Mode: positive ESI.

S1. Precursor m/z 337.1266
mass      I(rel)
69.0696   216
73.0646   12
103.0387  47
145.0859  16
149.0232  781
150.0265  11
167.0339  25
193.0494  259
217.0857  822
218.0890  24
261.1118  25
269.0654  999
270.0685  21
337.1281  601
C17H21O7+; most likely C17H20O7 as [M+H]+. No structure assigned. Class: Benzene and substituted derivatives. (p = 0.79). tR 629 s.
Peak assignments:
- 69.0696 C5H9+
- 103.0387 C4H7O3+
- 149.0232 C8H5O3+
- 193.0494 C10H9O4+
- 217.0857 C13H13O3+
- 269.0654 C12H13O7+ (C5H8 lost)
- 337.1281 C17H21O7+ precursor

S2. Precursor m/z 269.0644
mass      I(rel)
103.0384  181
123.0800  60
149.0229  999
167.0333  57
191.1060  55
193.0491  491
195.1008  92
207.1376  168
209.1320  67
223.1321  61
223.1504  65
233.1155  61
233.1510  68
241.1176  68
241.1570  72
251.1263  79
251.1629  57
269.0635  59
C12H13O7+; most likely C12H12O7 as [M+H]+. No structure assigned. (p = 0.93). tR 629 s.
Peak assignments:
- 103.0384 C4H7O3+
- 123.0800 C8H11O+
- 149.0229 C8H5O3+
- 167.0333 C8H7O4+
- 193.0491 C10H9O4+ (C2H4O3 lost)
- 269.0635 C12H13O7+ precursor

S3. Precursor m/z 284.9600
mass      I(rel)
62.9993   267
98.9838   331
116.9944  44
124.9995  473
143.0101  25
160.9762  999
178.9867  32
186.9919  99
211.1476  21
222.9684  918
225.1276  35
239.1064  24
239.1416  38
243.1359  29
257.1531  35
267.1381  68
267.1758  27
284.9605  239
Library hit: Tris(2-chloroethyl) phosphate; C6H12Cl3O4P; [M+H]+; O=P(OCCCl)(OCCCl)OCCCl. Belongs to Organic acids and derivatives > Organic phosphoric acids and derivatives. tR 634 s.

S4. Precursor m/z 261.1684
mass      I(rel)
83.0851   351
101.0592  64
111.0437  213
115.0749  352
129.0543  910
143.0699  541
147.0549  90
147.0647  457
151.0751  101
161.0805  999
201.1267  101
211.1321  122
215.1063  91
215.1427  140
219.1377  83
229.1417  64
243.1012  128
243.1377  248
C13H25O5+; most likely C13H24O5 as [M+H]+. No structure assigned. (p = 0.95). tR 637 s.
Peak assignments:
- 83.0851 C6H11+
- 101.0592 C5H9O2+
- 111.0437 C6H7O2+
- 115.0749 C6H11O2+
- 129.0543 C6H9O3+
- 143.0699 C7H11O3+
- 147.0647 C6H11O4+
- 161.0805 C7H13O4+
- 211.1321 C12H19O3+ (CH6O2 lost)
Possible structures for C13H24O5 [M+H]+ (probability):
- 10% 6-O-(6-hydroxyhexyl) 1-O-methyl hexanedioate, COC(=O)CCCCC(=O)OCCCCCCO
- 90% other

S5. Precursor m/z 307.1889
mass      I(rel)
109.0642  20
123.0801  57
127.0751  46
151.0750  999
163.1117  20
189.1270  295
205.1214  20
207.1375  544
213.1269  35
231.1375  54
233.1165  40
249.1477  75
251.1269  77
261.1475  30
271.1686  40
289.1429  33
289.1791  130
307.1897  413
The ion is C18H27O4+. (p = 1.00). tR 637 s.
Peak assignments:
- 123.0801 C8H11O+
- 127.0751 C7H11O2+
- 151.0750 C9H11O2+
- 189.1270 C13H17O+
- 207.1375 C13H19O2+
- 231.1375 C15H19O2+ (C3H8O2 lost)
- 233.1165 C14H17O3+ (C4H10O lost)
- 249.1477 C15H21O3+ (C3H6O lost)
- 251.1269 C14H19O4+ (C4H8 lost)
- 271.1686 C18H23O2+ (2 H2O lost)
- 289.1791 C18H25O3+ (H2O lost)
- 307.1897 C18H27O4+ precursor

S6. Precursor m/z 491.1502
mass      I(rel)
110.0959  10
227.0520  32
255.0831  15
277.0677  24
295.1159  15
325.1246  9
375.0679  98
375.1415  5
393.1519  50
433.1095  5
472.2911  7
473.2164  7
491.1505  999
C22H28NaO11+; most likely C22H28O11 as [M+Na]+. No structure assigned. (p = 0.93). tR 643 s.
Peak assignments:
- 227.0520 C8H12NaO6+
- 255.0831 C10H16NaO6+
- 277.0677 C12H14NaO6+
- 295.1159 C15H19O6+
- 325.1246 C14H22NaO7+
- 375.0679 C16H16NaO9+
- 433.1095 C19H22NaO10+ (C3H6O lost)
- 491.1505 C22H28NaO11+ precursor

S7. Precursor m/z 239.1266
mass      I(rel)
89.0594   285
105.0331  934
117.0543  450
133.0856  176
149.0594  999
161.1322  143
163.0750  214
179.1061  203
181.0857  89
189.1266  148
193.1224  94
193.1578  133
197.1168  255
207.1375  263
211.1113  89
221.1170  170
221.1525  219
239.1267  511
C13H19O4+; most likely C13H18O4 as [M+H]+. No structure assigned. (p = 0.84). tR 647 s.
Peak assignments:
- 89.0594 C4H9O2+
- 105.0331 C7H5O+
- 117.0543 C5H9O3+
- 133.0856 C6H13O3+
- 149.0594 C9H9O2+ (C4H10O2 lost)
- 161.1322 C12H17+ (CH2O4 lost)
- 163.0750 C10H11O2+ (C3H8O2 lost)
- 179.1061 C11H15O2+ (C2H4O2 lost)
- 181.0857 C10H13O3+ (C3H6O lost)
- 193.1224 C12H17O2+ (CH2O2 lost)
- 197.1168 C11H17O3+ (C2H2O lost)
- 221.1170 C13H17O3+ (H2O lost)
- 239.1267 C13H19O4+ precursor

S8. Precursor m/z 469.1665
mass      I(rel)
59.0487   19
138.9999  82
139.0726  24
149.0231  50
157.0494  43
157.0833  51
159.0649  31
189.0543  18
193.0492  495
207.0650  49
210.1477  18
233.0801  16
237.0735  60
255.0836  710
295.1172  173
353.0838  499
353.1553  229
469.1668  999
C20H30NaO11+; most likely C20H30O11 as [M+Na]+. No structure assigned. Class: Carboxylic acids and derivatives. (p = 0.94). tR 650 s.
Peak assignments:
- 138.9999 C4H4NaO4+
- 149.0231 C8H5O3+
- 157.0494 C7H9O4+
- 157.0833 C6H14NaO3+
- 159.0649 C7H11O4+
- 193.0492 C10H9O4+
- 207.0650 C11H11O4+
- 237.0735 C10H14NaO5+
- 255.0836 C10H16NaO6+
- 295.1172 C15H19O6+
- 353.0838 C14H18NaO9+
- 353.1553 C16H26NaO7+
- 469.1668 C20H30NaO11+ precursor

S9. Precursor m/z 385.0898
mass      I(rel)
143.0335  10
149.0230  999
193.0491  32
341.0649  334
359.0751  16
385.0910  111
The ion is C20H17O8+. (p = 0.97). tR 650 s.
Peak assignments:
- 149.0230 C8H5O3+
- 341.0649 C18H13O7+ (C2H4O lost)
- 385.0910 C20H17O8+ precursor

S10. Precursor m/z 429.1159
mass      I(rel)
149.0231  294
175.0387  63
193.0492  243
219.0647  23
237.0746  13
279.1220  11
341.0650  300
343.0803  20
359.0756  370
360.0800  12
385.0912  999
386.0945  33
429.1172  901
The ion is C22H21O9+. Class: Carboxylic acids and derivatives. (p = 0.99). tR 653 s.
Peak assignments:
- 149.0231 C8H5O3+
- 175.0387 C10H7O3+
- 193.0492 C10H9O4+
- 341.0650 C18H13O7+ (C4H8O2 lost)
- 359.0756 C18H15O8+ (C4H6O lost)
- 385.0912 C20H17O8+ (C2H4O lost)
- 429.1172 C22H21O9+ precursor

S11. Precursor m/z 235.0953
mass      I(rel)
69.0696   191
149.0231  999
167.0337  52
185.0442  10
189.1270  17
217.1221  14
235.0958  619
The ion is C13H15O4+. (p = 0.99). tR 655 s.
Peak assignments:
- 69.0696 C5H9+
- 149.0231 C8H5O3+ (C5H10O lost)
- 167.0337 C8H7O4+ (C5H8 lost)
- 235.0958 C13H15O4+ precursor

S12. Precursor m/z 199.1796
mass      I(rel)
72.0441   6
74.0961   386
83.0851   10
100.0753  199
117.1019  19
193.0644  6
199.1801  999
C11H23N2O+; most likely C11H22N2O as [M+H]+. No structure assigned. Class: Organic carbonic acids and derivatives. (p = 0.96). tR 656 s.
Peak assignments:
- 74.0961 C4H12N+
- 100.0753 C5H10NO+ (C6H13N lost)
- 117.1019 C5H13N2O+ (C6H10 lost)
- 199.1801 C11H23N2O+ precursor
Possible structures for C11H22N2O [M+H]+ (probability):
- 20% 3-cyclohexyl-1,1-diethylurea, CCN(CC)C(=O)NC1CCCCC1
- 80% other

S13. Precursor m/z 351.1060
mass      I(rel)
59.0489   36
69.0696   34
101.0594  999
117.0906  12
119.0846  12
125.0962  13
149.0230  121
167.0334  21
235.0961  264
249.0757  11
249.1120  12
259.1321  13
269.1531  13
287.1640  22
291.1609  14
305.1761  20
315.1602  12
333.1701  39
Ion formula probably C17H19O8+. (p = 0.61). tR 657 s.
Peak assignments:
- 101.0594 C5H9O2+
- 149.0230 C8H5O3+
- 235.0961 C13H15O4+

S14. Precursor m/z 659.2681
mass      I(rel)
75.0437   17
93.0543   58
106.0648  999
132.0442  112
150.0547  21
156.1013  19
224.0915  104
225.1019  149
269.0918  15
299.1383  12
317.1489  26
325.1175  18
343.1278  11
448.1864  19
The ion is C35H39N4O9+. (p = 0.90). tR 662 s.
Peak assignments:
- 93.0543 C3H9O3+
- 106.0648 C7H8N+
- 132.0442 C8H6NO+
- 224.0915 C11H14NO4+
- 225.1019 C14H13N2O+

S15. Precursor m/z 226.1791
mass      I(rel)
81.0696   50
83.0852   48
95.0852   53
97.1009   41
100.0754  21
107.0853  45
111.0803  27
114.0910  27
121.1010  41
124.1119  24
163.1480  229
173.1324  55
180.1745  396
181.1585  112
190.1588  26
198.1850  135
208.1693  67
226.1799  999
The ion is C13H24NO2+. (p = 1.00). tR 664 s.
Peak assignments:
- 81.0696 C6H9+
- 83.0852 C6H11+
- 95.0852 C7H11+
- 97.1009 C7H13+
- 100.0754 C5H10NO+
- 107.0853 C8H11+
- 111.0803 C7H11O+
- 114.0910 C6H12NO+
- 121.1010 C9H13+
- 124.1119 C8H14N+
- 163.1480 C12H19+ (CH5NO2 lost)
- 173.1324 C13H17+ (2 H2O + NH3 lost)
- 180.1745 C12H22N+ (CH2O2 lost)
- 181.1585 C12H21O+ (CH3NO lost)
- 190.1588 C13H20N+ (2 H2O lost)
- 198.1850 C12H24NO+ (CO lost)
- 208.1693 C13H22NO+ (H2O lost)
- 226.1799 C13H24NO2+ precursor

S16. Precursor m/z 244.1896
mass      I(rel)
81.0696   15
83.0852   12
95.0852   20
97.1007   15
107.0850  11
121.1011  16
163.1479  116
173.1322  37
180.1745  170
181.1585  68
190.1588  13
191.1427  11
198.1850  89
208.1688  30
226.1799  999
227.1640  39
C13H26NO3+; most likely C13H25NO3 as [M+H]+. No structure assigned. (p = 0.97). tR 665 s.
Peak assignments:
- 163.1479 C12H19+ (CH7NO3 lost)
- 180.1745 C12H22N+ (CH2O2 + H2O lost)
- 181.1585 C12H21O+ (CH5NO2 lost)
- 198.1850 C12H24NO+ (CH2O2 lost)
- 226.1799 C13H24NO2+ (H2O lost)
Possible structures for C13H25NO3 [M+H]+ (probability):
- 21% 13-amino-13-oxotridecanoic acid, NC(=O)CCCCCCCCCCCC(=O)O (in silico)
- 79% other

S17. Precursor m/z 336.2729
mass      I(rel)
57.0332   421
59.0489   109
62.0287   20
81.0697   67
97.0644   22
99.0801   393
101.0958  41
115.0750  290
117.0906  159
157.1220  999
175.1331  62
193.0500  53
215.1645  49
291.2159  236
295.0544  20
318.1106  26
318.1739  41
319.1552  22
The ion is C17H38NO5+. (p = 0.95). tR 673 s.
Peak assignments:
- 57.0332 C3H5O+
- 59.0489 C3H7O+
- 81.0697 C6H9+
- 99.0801 C6H11O+
- 101.0958 C6H13O+
- 115.0750 C6H11O2+
- 117.0906 C6H13O2+
- 157.1220 C9H17O2+
- 175.1331 C9H19O3+
- 291.2159 C15H31O5+ (C2H7N lost)

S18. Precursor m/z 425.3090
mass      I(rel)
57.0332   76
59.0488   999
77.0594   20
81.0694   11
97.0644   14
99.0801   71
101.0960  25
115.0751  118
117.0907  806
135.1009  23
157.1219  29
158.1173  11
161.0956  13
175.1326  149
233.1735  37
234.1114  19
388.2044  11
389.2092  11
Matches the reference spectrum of PPG (7). Formula C21H44O8, ion [M+H]+, structure CC(O)COC(C)COC(C)COC(C)COC(C)COC(C)COC(C)CO. tR 674 s.
Peak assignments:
- 57.0332 C3H5O+
- 59.0488 C3H7O+
- 99.0801 C6H11O+
- 115.0751 C6H11O2+
- 117.0907 C6H13O2+
- 175.1326 C9H19O3+
- 233.1735 C12H25O4+

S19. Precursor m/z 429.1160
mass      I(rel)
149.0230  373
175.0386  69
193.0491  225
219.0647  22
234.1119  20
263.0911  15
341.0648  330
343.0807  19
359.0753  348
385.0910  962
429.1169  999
The ion is C22H21O9+. (p = 0.99). tR 674 s.
Peak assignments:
- 149.0230 C8H5O3+
- 175.0386 C10H7O3+
- 193.0491 C10H9O4+
- 341.0648 C18H13O7+ (C4H8O2 lost)
- 359.0753 C18H15O8+ (C4H6O lost)
- 385.0910 C20H17O8+ (C2H4O lost)
- 429.1169 C22H21O9+ precursor

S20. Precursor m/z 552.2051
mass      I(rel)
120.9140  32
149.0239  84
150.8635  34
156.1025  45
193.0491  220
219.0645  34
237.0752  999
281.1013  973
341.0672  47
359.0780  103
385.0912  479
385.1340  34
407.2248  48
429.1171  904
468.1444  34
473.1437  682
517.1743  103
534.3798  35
C26H34NO12+; most likely C26H30O12 as [M+NH4]+. No structure assigned. (p = 0.99). tR 677 s.
Peak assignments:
- 193.0491 C10H9O4+
- 237.0752 C12H13O5+
- 281.1013 C14H17O6+
- 473.1437 C24H25O10+ (C2H9NO2 lost)
Possible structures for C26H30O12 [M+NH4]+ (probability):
- 19% O=C(OCCOCCO)c1ccc(C(=O)OCCOC(=O)c2ccc(C(=O)OCCOCCO)cc2)cc1 (in silico)
- 81% other

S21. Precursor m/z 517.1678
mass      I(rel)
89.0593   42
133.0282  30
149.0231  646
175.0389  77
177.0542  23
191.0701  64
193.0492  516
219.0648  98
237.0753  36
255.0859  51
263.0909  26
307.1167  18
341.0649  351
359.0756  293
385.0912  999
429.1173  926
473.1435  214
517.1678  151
The ion is C26H29O11+. (p = 0.95). tR 678 s.
Peak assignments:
- 89.0593 C4H9O2+
- 149.0231 C8H5O3+
- 175.0389 C10H7O3+
- 191.0701 C11H11O3+
- 193.0492 C10H9O4+
- 219.0648 C12H11O4+
- 255.0859 C12H15O6+
- 341.0649 C18H13O7+
- 359.0756 C18H15O8+
- 385.0912 C20H17O8+
- 429.1173 C22H21O9+ (C4H8O2 lost)
- 473.1435 C24H25O10+ (C2H4O lost)
- 517.1678 C26H29O11+ precursor

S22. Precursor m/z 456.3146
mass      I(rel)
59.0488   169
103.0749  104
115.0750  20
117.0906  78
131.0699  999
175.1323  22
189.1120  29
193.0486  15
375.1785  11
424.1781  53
C21H46NO9+; most likely C21H42O9 as [M+NH4]+. No structure assigned. Class: Organooxygen compounds. (p = 0.99). tR 681 s.
Peak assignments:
- 59.0488 C3H7O+
- 103.0749 C5H11O2+
- 117.0906 C6H13O2+
- 131.0699 C6H11O3+
Possible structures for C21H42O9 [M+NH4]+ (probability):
- 15% CC(O)COC(C)COC(C)COC(C)COC(C)COC(C)COC(C)C(=O)O (in silico)
- 5% CC(O)COC(C)COC(C)COC(C)COC(C)COC(C)COCCC(=O)O
- 80% other

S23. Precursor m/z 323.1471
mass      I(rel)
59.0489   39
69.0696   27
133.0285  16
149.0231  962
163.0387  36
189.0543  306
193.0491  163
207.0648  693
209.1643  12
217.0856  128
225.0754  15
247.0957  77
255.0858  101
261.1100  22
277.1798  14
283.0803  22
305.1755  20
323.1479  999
The ion is C17H23O6+. Class: Benzene and substituted derivatives. (p = 0.93). tR 688 s.
Peak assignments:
- 59.0489 C3H7O+
- 149.0231 C8H5O3+
- 189.0543 C11H9O3+
- 193.0491 C10H9O4+
- 207.0648 C11H11O4+
- 217.0856 C13H13O3+
- 247.0957 C14H15O4+ (C3H8O2 lost)
- 255.0858 C12H15O6+ (C5H8 lost)
- 323.1479 C17H23O6+ precursor

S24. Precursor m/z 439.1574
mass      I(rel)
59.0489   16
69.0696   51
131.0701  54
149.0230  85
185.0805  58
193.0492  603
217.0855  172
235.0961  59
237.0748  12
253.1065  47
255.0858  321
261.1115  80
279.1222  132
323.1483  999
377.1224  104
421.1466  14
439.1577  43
The ion is C21H27O10+. (p = 0.95). tR 689 s.
Peak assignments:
- 69.0696 C5H9+
- 131.0701 C6H11O3+
- 149.0230 C8H5O3+
- 185.0805 C9H13O4+
- 193.0492 C10H9O4+
- 217.0855 C13H13O3+
- 235.0961 C13H15O4+
- 253.1065 C13H17O5+
- 255.0858 C12H15O6+
- 261.1115 C15H17O4+
- 279.1222 C15H19O5+
- 323.1483 C17H23O6+
- 377.1224 C19H21O8+ (C2H6O2 lost)
- 439.1577 C21H27O10+ precursor

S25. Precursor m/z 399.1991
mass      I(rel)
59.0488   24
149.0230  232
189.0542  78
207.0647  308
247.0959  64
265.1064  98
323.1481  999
C20H31O8+; most likely C20H30O8 as [M+H]+. No structure assigned. (p = 0.92). tR 697 s.
Peak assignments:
- 149.0230 C8H5O3+
- 189.0542 C11H9O3+
- 207.0647 C11H11O4+
- 265.1064 C14H17O5+
- 323.1481 C17H23O6+ (C3H8O2 lost)
Possible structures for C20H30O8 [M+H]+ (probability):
- 31% bis[2-(2-hydroxypropoxy)propyl] benzene-1,4-dicarboxylate, CC(O)COC(C)COC(=O)c1ccc(C(=O)OCC(C)OCC(C)O)cc1
- 12% CC(O)COCC(C)OC(=O)c1ccc(C(=O)OC(C)COCC(C)O)cc1
- 4% bis[3-(3-hydroxypropoxy)propyl] benzene-1,4-dicarboxylate, O=C(OCCCOCCCO)c1ccc(C(=O)OCCCOCCCO)cc1
- 53% other

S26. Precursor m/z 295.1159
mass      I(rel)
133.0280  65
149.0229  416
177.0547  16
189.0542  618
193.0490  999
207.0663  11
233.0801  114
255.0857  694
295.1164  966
The ion is C15H19O6+. Class: Benzene and substituted derivatives. (p = 0.99). tR 698 s.
Peak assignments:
- 133.0280 C8H5O2+
- 149.0229 C8H5O3+
- 189.0542 C11H9O3+
- 193.0490 C10H9O4+
- 233.0801 C13H13O4+ (C2H6O2 lost)
- 255.0857 C12H15O6+ (C3H4 lost)
- 295.1164 C15H19O6+ precursor

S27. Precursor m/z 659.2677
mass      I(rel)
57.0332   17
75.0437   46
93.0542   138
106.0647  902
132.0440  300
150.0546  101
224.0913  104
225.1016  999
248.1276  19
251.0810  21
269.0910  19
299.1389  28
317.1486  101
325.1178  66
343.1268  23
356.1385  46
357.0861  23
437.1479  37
C35H39N4O9+; most likely C35H38N4O9 as [M+H]+. No structure assigned. Class: Benzene and substituted derivatives. (p = 0.90). tR 700 s.
Peak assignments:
- 75.0437 C3H7O2+
- 93.0542 C3H9O3+
- 106.0647 C7H8N+
- 132.0440 C8H6NO+
- 150.0546 C8H8NO2+
- 224.0913 C11H14NO4+
- 225.1016 C14H13N2O+
- 317.1486 C17H21N2O4+
- 325.1178 C18H17N2O4+
- 356.1385 C22H18N3O2+
Possible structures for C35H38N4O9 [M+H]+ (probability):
- 20% O=C(Nc1ccc(Cc2ccc(NC(=O)OCC(O)CO)cc2)cc1)Nc1ccc(Cc2ccc(NC(=O)OCC(O)CO)cc2)cc1 (in silico)
- 80% other

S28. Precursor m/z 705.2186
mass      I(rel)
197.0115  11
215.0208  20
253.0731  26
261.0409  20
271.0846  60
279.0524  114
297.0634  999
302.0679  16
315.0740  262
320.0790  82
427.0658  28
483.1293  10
Not annotated. tR 703 s.

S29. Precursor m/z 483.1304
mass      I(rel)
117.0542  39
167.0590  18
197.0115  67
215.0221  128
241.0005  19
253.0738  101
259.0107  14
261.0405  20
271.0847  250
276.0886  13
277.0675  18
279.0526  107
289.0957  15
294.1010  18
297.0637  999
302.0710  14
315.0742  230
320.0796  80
Unknown. tR 703 s.

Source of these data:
Source given for the study: environmental samples
Acquired on: LTQ Orbitrap Elite
Extract: solid phase extraction, PPL 200 mg
Material: bulk seawater dissolved organic matter
Dataset: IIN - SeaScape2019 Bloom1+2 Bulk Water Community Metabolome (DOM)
